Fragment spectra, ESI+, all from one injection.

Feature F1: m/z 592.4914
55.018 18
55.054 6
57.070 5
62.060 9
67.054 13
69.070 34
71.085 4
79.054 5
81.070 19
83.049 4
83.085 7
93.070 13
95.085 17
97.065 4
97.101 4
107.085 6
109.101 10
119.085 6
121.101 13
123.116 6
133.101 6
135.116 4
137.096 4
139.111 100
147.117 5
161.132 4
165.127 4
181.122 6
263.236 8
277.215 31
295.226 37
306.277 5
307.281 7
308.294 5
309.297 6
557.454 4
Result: Likely formula C36H62O5 ([M+NH4]+, ion C36H66NO5+). Likely class: Fatty Acyls. Retention 9.9 min.
Peaks: 55.018 C3H3O+; 55.054 C4H7+; 57.070 C4H9+; 67.054 C5H7+; 69.070 C5H9+; 71.085 C5H11+; 79.054 C6H7+; 81.070 C6H9+; 83.049 C5H7O+; 83.085 C6H11+; 93.070 C7H9+; 95.085 C7H11+; 97.065 C6H9O+; 97.101 C7H13+; 107.085 C8H11+; 109.101 C8H13+; 119.085 C9H11+; 123.116 C9H15+; 133.101 C10H13+; 135.116 C10H15+; 137.096 C9H13O+; 139.111 C9H15O+; 147.117 C11H15+; 161.132 C12H17+; 181.122 C11H17O2+; 263.236 C18H31O+; 277.215 C18H29O2+; 295.226 C18H31O3+; 306.277 C20H36NO+; 308.294 C20H38NO+; 557.454 C36H61O4+

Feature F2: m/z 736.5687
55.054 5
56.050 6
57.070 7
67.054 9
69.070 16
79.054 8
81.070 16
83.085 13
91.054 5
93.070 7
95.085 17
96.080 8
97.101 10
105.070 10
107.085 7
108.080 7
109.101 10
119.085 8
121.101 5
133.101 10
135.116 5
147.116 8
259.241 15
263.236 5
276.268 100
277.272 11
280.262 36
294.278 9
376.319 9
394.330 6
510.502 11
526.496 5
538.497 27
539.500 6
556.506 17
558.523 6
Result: Likely formula C43H77NO8 ([M+H]+, ion C43H78NO8+). Retention 10.0 min.
Peaks: 55.054 C4H7+; 56.050 C3H6N+; 57.070 C4H9+; 67.054 C5H7+; 69.070 C5H9+; 79.054 C6H7+; 81.070 C6H9+; 83.085 C6H11+; 91.054 C7H7+; 93.070 C7H9+; 95.085 C7H11+; 96.080 C6H10N+; 97.101 C7H13+; 105.070 C8H9+; 107.085 C8H11+; 108.080 C7H10N+; 109.101 C8H13+; 119.085 C9H11+; 133.101 C10H13+; 135.116 C10H15+; 147.116 C11H15+; 259.241 C19H31+; 263.236 C18H31O+; 276.268 C19H34N+; 280.262 C18H34NO+; 294.278 C19H36NO+; 376.319 C24H42NO2+; 394.330 C24H44NO3+; 510.502 C36H64N+; 526.496 C36H64NO+; 538.497 C37H64NO+; 556.506 C37H66NO2+; 558.523 C37H68NO2+

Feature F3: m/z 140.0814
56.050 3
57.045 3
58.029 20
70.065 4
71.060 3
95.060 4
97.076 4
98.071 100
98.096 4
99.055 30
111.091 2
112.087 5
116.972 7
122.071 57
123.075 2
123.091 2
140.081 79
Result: Ion formula C6H10N3O+; adduct and structure open. Retention 10.0 min.
Peaks: 58.029 C2H4NO+; 98.071 C4H8N3+; 99.055 C4H7N2O+; 112.087 C5H10N3+; 122.071 C6H8N3+; 140.081 C6H10N3O+ (precursor)

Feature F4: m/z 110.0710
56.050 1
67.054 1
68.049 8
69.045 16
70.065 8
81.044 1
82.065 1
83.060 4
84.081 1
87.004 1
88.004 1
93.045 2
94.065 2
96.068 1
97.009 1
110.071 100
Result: Ion formula C5H8N3+; adduct and structure open. Retention 10.0 min.
Peaks: 56.050 C3H6N+; 68.049 C4H6N+; 69.045 C3H5N2+; 70.065 C4H8N+; 81.044 C4H5N2+; 83.060 C4H7N2+; 93.045 C5H5N2+; 110.071 C5H8N3+ (precursor)

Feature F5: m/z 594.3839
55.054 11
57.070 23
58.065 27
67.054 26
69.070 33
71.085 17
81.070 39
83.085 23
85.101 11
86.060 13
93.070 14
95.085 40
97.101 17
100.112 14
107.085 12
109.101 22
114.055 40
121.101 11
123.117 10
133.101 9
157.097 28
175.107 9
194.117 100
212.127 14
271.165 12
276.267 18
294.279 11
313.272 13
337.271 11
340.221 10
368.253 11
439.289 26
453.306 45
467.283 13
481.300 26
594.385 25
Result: Likely formula C30H51N5O7 ([M+H]+, ion C30H52N5O7+). Likely class: Peptidomimetics. Retention 10.1 min.
Peaks: 55.054 C4H7+; 57.070 C4H9+; 58.065 C3H8N+; 67.054 C5H7+; 69.070 C5H9+; 71.085 C5H11+; 81.070 C6H9+; 83.085 C6H11+; 85.101 C6H13+; 86.060 C4H8NO+; 93.070 C7H9+; 95.085 C7H11+; 97.101 C7H13+; 100.112 C6H14N+; 107.085 C8H11+; 109.101 C8H13+; 114.055 C5H8NO2+; 123.117 C9H15+; 133.101 C10H13+; 157.097 C7H13N2O2+; 175.107 C7H15N2O3+; 194.117 C11H16NO2+; 212.127 C11H18NO3+; 271.165 C13H23N2O4+; 276.267 C19H34N+; 294.279 C19H36NO+; 313.272 C19H37O3+; 337.271 C19H35N3O2+•; 340.221 C17H30N3O4+; 368.253 C19H34N3O4+; 439.289 C22H39N4O5+; 453.306 C23H41N4O5+; 467.283 C23H39N4O6+; 481.300 C24H41N4O6+; 594.385 C30H52N5O7+ (precursor)

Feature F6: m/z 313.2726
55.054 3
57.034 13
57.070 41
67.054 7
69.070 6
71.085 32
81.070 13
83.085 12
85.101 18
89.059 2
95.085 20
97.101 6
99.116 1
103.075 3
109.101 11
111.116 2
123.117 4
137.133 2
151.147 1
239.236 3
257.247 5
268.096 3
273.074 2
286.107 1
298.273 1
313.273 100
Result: Ion formula C19H37O3+; adduct and structure open. Likely class: Glycerolipids. Retention 10.1 min.
Peaks: 55.054 C4H7+; 57.034 C3H5O+; 57.070 C4H9+; 67.054 C5H7+; 69.070 C5H9+; 71.085 C5H11+; 81.070 C6H9+; 83.085 C6H11+; 85.101 C6H13+; 95.085 C7H11+; 97.101 C7H13+; 103.075 C5H11O2+; 109.101 C8H13+; 123.117 C9H15+; 137.133 C10H17+; 239.236 C16H31O+; 257.247 C16H33O2+; 313.273 C19H37O3+ (precursor)

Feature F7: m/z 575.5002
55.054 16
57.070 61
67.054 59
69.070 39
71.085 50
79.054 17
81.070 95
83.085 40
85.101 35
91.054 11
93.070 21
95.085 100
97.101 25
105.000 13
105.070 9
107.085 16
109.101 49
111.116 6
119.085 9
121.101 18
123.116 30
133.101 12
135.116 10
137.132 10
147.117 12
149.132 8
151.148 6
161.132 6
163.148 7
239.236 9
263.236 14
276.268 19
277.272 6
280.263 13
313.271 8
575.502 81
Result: Ion formula C37H67O4+; adduct and structure open. Likely class: Glycerolipids. Retention 10.1 min.
Peaks: 55.054 C4H7+; 57.070 C4H9+; 67.054 C5H7+; 69.070 C5H9+; 71.085 C5H11+; 79.054 C6H7+; 81.070 C6H9+; 83.085 C6H11+; 85.101 C6H13+; 91.054 C7H7+; 93.070 C7H9+; 95.085 C7H11+; 97.101 C7H13+; 105.070 C8H9+; 107.085 C8H11+; 109.101 C8H13+; 111.116 C8H15+; 119.085 C9H11+; 123.116 C9H15+; 133.101 C10H13+; 135.116 C10H15+; 137.132 C10H17+; 147.117 C11H15+; 149.132 C11H17+; 151.148 C11H19+; 161.132 C12H17+; 163.148 C12H19+; 239.236 C16H31O+; 263.236 C18H31O+; 575.502 C37H67O4+ (precursor)

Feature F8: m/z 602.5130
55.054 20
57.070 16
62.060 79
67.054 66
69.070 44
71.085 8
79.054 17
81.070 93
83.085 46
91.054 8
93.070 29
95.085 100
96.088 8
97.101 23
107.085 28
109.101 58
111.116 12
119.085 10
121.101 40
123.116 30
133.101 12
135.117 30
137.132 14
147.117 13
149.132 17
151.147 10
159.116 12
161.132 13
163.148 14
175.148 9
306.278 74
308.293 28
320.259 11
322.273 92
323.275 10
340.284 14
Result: Tentative composition C38H68NO4+. Retention 10.1 min.
Peaks: 55.054 C4H7+; 57.070 C4H9+; 62.060 C2H8NO+; 67.054 C5H7+; 69.070 C5H9+; 71.085 C5H11+; 79.054 C6H7+; 81.070 C6H9+; 83.085 C6H11+; 91.054 C7H7+; 93.070 C7H9+; 95.085 C7H11+; 97.101 C7H13+; 107.085 C8H11+; 109.101 C8H13+; 111.116 C8H15+; 119.085 C9H11+; 123.116 C9H15+; 133.101 C10H13+; 135.117 C10H15+; 137.132 C10H17+; 147.117 C11H15+; 149.132 C11H17+; 151.147 C11H19+; 159.116 C12H15+; 161.132 C12H17+; 163.148 C12H19+; 175.148 C13H19+; 306.278 C20H36NO+; 308.293 C20H38NO+; 320.259 C20H34NO2+; 322.273 C20H36NO2+; 340.284 C20H38NO3+

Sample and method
Organism: Alternaria
Instrument: Q Exactive
Study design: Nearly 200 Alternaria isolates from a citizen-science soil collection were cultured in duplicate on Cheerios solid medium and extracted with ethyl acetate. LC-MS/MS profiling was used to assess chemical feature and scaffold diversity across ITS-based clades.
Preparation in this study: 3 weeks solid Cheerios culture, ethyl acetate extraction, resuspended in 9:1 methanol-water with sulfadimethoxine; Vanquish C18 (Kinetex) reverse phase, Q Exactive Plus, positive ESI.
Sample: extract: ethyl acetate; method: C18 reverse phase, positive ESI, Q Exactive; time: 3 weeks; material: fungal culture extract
Dataset: Chemical and Genetic Fungal Diversity
Tags: LCMS, ALTERNARIA
